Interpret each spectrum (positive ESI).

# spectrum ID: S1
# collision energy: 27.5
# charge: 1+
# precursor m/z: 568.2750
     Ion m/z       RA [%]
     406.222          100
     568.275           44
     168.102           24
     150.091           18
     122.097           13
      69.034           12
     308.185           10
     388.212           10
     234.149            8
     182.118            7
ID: Ion C28H42NO11+, likely [M+H]+ of C28H41NO11; structure open. (p = 0.94).
Peak assignments: 69.034: C4H5O+ | 122.097: C8H12N+ | 150.091: C9H12NO+ | 168.102: C9H14NO2+ | 182.118: C10H16NO2+ | 234.149: C14H20NO2+ | 308.185: C17H26NO4+ | 388.212: C22H30NO5+ | 406.222: C22H32NO6+ | 568.275: precursor

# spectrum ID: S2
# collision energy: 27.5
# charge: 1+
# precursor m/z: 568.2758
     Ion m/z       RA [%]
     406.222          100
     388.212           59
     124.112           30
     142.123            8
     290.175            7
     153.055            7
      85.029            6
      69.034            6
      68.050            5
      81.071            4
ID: Ion C28H42NO11+, likely [M+H]+ of C28H41NO11; structure open. (p = 0.95).
Peak assignments: 68.050: C4H6N+ | 69.034: C4H5O+ | 81.071: C6H9+ | 85.029: C4H5O2+ | 124.112: C8H14N+ | 142.123: C8H16NO+ | 153.055: C8H9O3+ | 290.175: C17H24NO3+ | 388.212: C22H30NO5+ | 406.222: C22H32NO6+

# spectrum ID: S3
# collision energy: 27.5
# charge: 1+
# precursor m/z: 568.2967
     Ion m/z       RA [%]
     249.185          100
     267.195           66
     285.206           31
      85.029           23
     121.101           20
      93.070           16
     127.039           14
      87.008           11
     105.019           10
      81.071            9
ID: Ion C25H46NO13+, likely [M+NH4]+ of C25H42O13; structure open. (p = 0.99).
Peak assignments: 81.071: C6H9+ | 85.029: C4H5O2+ | 87.008: C3H3O3+ | 93.070: C7H9+ | 105.019: C3H5O4+ | 121.101: C9H13+ | 127.039: C6H7O3+ | 249.185: C16H25O2+ | 267.195: C16H27O3+ | 285.206: C16H29O4+

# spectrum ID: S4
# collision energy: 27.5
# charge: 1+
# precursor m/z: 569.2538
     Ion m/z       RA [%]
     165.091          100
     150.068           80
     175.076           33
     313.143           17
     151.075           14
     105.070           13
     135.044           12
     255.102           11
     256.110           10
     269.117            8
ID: Formula C35H36O7 ([M+H]+), rings plus double bonds: 18. No structure assigned.
Peak assignments: 105.070: C8H9+ | 135.044: C8H7O2+ | 150.068: C9H10O2+• | 151.075: C9H11O2+ | 165.091: C10H13O2+ | 175.076: C11H11O2+ | 255.102: C16H15O3+ | 269.117: C17H17O3+ | 313.143: C19H21O4+

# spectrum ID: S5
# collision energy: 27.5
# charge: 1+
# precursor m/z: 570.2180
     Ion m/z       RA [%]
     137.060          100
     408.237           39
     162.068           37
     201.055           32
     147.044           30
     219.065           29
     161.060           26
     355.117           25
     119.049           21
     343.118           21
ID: The ion is C26H36NO13+. (p = 0.99).
Peak assignments: 119.049: C8H7O+ | 137.060: C8H9O2+ | 147.044: C9H7O2+ | 161.060: C10H9O2+ | 162.068: C10H10O2+• | 201.055: C12H9O3+ | 219.065: C12H11O4+ | 343.118: C19H19O6+ | 408.237: C22H34NO6+

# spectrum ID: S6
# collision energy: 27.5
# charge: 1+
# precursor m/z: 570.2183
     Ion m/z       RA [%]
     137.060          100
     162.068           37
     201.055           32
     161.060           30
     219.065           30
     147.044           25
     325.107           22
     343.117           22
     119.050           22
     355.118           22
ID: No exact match. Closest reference: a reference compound, COc1ccc(C(OC2OC(CO)C(O)C(O)C2O)C(CO)Oc2ccc(C=CCO)cc2OC)cc1O ([M+NH4]+ 556.2389), shifted by +13.9793 (+O -H2). So [M+NH4]+ of C26H32O13. Treat the relationship as a lead only.
Peak assignments: 119.050: C8H7O+ | 137.060: C8H9O2+ | 147.044: C9H7O2+ | 161.060: C10H9O2+ | 162.068: C10H10O2+• | 201.055: C12H9O3+ | 219.065: C12H11O4+ | 343.117: C19H19O6+

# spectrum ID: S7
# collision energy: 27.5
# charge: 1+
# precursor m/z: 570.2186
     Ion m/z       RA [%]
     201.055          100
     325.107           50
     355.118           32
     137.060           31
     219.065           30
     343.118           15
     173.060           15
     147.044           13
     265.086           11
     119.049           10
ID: Ion C26H36NO13+, likely [M+NH4]+ of C26H32O13; structure open. (p = 0.97).
Possible structures for C26H32O13 [M+NH4]+ (probability): 0.08 COc1cc(C=CC(=O)O)ccc1OC(CO)C(O)c1ccc(OC2OC(CO)C(O)C(O)C2O)c(OC)c1 | 0.05 COc1cc(C(OC2OC(CO)C(O)C(O)C2O)C(CO)Oc2ccc(C=CC(=O)O)cc2OC)ccc1O (in silico) | 0.87 other
Peak assignments: 119.049: C8H7O+ | 137.060: C8H9O2+ | 147.044: C9H7O2+ | 173.060: C11H9O2+ | 201.055: C12H9O3+ | 219.065: C12H11O4+ | 265.086: C17H13O3+ | 343.118: C19H19O6+

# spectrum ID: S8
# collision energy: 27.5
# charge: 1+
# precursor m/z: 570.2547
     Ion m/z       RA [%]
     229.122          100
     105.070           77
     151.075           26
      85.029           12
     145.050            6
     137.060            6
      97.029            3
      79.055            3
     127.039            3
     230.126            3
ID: Ion C27H40NO12+, likely [M+NH4]+ of C27H36O12; structure open. Likely class: Stilbenes. (p = 1.00).
Peak assignments: 85.029: C4H5O2+ | 105.070: C8H9+ | 137.060: C8H9O2+ | 145.050: C6H9O4+ | 151.075: C9H11O2+ | 229.122: C15H17O2+

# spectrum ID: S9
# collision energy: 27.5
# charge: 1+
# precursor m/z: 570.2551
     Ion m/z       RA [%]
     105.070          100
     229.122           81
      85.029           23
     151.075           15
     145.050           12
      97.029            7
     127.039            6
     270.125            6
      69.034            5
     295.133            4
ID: Ion C27H40NO12+, likely [M+NH4]+ of C27H36O12; structure open. Likely class: Stilbenes. (p = 1.00).
Peak assignments: 69.034: C4H5O+ | 85.029: C4H5O2+ | 97.029: C5H5O2+ | 105.070: C8H9+ | 127.039: C6H7O3+ | 145.050: C6H9O4+ | 151.075: C9H11O2+ | 229.122: C15H17O2+

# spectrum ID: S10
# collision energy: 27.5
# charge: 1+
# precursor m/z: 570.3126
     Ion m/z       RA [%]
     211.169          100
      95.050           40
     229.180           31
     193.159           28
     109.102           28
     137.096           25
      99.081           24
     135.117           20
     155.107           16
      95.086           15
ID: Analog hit: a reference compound | CC1CCC2(O1)C(C)(C)CC(OC1OC(COC3OCC(O)(CO)C3O)C(O)C(O)C1O)CC2(C)O | [M+NH4]+ | delta +30.0106 | +CH2O. Likely C25H44O13, observed as [M+NH4]+. The formula is firmer than the structure.
Peak assignments: 95.050: C6H7O+ | 95.086: C7H11+ | 99.081: C6H11O+ | 109.102: C8H13+ | 135.117: C10H15+ | 137.096: C9H13O+ | 155.107: C9H15O2+ | 193.159: C13H21O+ | 211.169: C13H23O2+ | 229.180: C13H25O3+

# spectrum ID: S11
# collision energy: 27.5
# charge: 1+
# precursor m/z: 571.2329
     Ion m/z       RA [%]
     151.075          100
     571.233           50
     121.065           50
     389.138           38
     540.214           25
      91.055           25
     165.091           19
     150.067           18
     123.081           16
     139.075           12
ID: Best ion formula, uncertain: C34H35O8+. (p = 0.70).
Peak assignments: 91.055: C7H7+ | 121.065: C8H9O+ | 123.081: C8H11O+ | 139.075: C8H11O2+ | 150.067: C9H10O2+• | 151.075: C9H11O2+ | 165.091: C10H13O2+ | 389.138: C24H21O5+ | 540.214: C33H32O7+• | 571.233: precursor

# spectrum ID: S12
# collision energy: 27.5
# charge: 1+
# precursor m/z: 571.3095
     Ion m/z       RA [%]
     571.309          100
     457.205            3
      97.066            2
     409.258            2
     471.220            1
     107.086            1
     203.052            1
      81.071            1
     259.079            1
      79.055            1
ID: Ion C27H48NaO11+, likely [M+Na]+ of C27H48O11; structure open. (p = 0.91).
Peak assignments: 97.066: C6H9O+ | 107.086: C8H11+ | 203.052: C6H12NaO6+ | 259.079: C9H16NaO7+ | 457.205: C20H34NaO10+ | 471.220: C21H36NaO10+ | 571.309: precursor

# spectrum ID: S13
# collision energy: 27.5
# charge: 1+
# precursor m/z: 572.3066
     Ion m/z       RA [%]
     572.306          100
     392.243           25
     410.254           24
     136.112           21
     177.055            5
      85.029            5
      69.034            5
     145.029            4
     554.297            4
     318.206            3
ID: The ion is C28H46NO11+. (p = 0.97).
Peak assignments: 69.034: C4H5O+ | 85.029: C4H5O2+ | 136.112: C9H14N+ | 145.029: C9H5O2+ | 177.055: C10H9O3+ | 318.206: C19H28NO3+ | 392.243: C22H34NO5+ | 410.254: C22H36NO6+ | 554.297: C28H44NO10+ | 572.306: precursor

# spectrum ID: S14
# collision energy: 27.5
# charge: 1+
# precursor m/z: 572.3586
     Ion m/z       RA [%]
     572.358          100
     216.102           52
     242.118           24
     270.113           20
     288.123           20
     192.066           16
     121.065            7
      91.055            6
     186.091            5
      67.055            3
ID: Best ion formula, uncertain: C33H50NO7+. (p = 0.53).
Peak assignments: 67.055: C5H7+ | 91.055: C7H7+ | 121.065: C8H9O+ | 186.091: C12H12NO+ | 192.066: C10H10NO3+ | 216.102: C13H14NO2+ | 242.118: C15H16NO2+ | 270.113: C16H16NO3+ | 288.123: C16H18NO4+ | 572.358: precursor

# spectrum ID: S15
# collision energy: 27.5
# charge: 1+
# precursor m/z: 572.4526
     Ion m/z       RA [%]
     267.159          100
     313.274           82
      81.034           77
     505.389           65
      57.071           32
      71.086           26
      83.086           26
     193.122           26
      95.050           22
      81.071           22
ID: Ion C32H62NO7+, likely [M+NH4]+ of C32H58O7; structure open. Likely class: Glycerolipids. (p = 0.99).
Peak assignments: 57.071: C4H9+ | 71.086: C5H11+ | 81.034: C5H5O+ | 81.071: C6H9+ | 83.086: C6H11+ | 95.050: C6H7O+ | 193.122: C12H17O2+ | 267.159: C15H23O4+ | 313.274: C19H37O3+ | 505.389: C31H53O5+

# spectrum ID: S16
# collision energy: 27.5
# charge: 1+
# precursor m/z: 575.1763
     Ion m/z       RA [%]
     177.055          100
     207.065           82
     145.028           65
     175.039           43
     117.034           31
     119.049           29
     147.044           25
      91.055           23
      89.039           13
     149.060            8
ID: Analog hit: 5-O-caffeoyl-4-O-sinapoylquinic acid | COc1cc(C=CC(=O)OC2C(O)CC(O)(C(=O)O)CC2OC(=O)C=Cc2ccc(O)c(O)c2)cc(OC)c1O | [M+H]+ | delta +14.0157 | +CH2. Formula C28H30O13, [M+H]+. Treat the relationship as a lead only.
Peak assignments: 89.039: C7H5+ | 91.055: C7H7+ | 117.034: C8H5O+ | 119.049: C8H7O+ | 145.028: C9H5O2+ | 147.044: C9H7O2+ | 149.060: C9H9O2+ | 175.039: C10H7O3+ | 177.055: C10H9O3+ | 207.065: C11H11O4+

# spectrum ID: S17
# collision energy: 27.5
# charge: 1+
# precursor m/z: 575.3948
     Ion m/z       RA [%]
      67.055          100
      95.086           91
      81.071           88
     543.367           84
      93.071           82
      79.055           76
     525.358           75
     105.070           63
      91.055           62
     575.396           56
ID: The ion is C34H55O7+. (p = 0.98).
Peak assignments: 67.055: C5H7+ | 79.055: C6H7+ | 81.071: C6H9+ | 91.055: C7H7+ | 93.071: C7H9+ | 95.086: C7H11+ | 105.070: C8H9+ | 525.358: C33H49O5+ | 543.367: C33H51O6+ | 575.396: precursor

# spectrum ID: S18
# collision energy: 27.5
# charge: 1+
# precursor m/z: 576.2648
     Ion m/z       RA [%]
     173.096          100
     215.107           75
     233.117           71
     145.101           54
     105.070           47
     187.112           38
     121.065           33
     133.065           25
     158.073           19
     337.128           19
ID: Ion C26H42NO13+, likely [M+NH4]+ of C26H38O13; structure open. (p = 0.91).
Peak assignments: 105.070: C8H9+ | 121.065: C8H9O+ | 133.065: C9H9O+ | 145.101: C11H13+ | 158.073: C11H10O+• | 173.096: C12H13O+ | 187.112: C13H15O+ | 215.107: C14H15O2+ | 233.117: C14H17O3+ | 337.128: C17H21O7+

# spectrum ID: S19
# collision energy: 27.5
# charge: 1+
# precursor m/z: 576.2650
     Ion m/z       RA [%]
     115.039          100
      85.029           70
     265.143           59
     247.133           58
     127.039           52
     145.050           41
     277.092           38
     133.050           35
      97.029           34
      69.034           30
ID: Ion C26H42NO13+, likely [M+NH4]+ of C26H38O13; structure open. (p = 0.98).
Peak assignments: 69.034: C4H5O+ | 85.029: C4H5O2+ | 97.029: C5H5O2+ | 115.039: C5H7O3+ | 127.039: C6H7O3+ | 133.050: C5H9O4+ | 145.050: C6H9O4+ | 247.133: C15H19O3+ | 265.143: C15H21O4+ | 277.092: C11H17O8+

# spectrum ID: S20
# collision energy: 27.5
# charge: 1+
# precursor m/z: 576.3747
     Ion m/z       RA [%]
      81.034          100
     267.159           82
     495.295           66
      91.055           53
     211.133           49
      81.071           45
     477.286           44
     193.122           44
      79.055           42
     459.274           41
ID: Ion C29H54NO10+, likely [M+NH4]+ of C29H50O10; structure open. (p = 0.95).
Peak assignments: 79.055: C6H7+ | 81.034: C5H5O+ | 81.071: C6H9+ | 91.055: C7H7+ | 193.122: C12H17O2+ | 211.133: C12H19O3+ | 267.159: C15H23O4+ | 459.274: C27H39O6+ | 477.286: C27H41O7+ | 495.295: C27H43O8+

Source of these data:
Study organism: Stemona japonica
Acquired on: Q Exactive
Dataset: Reference metabolome of Stemona japonica, several tissues, redundant spectra removed
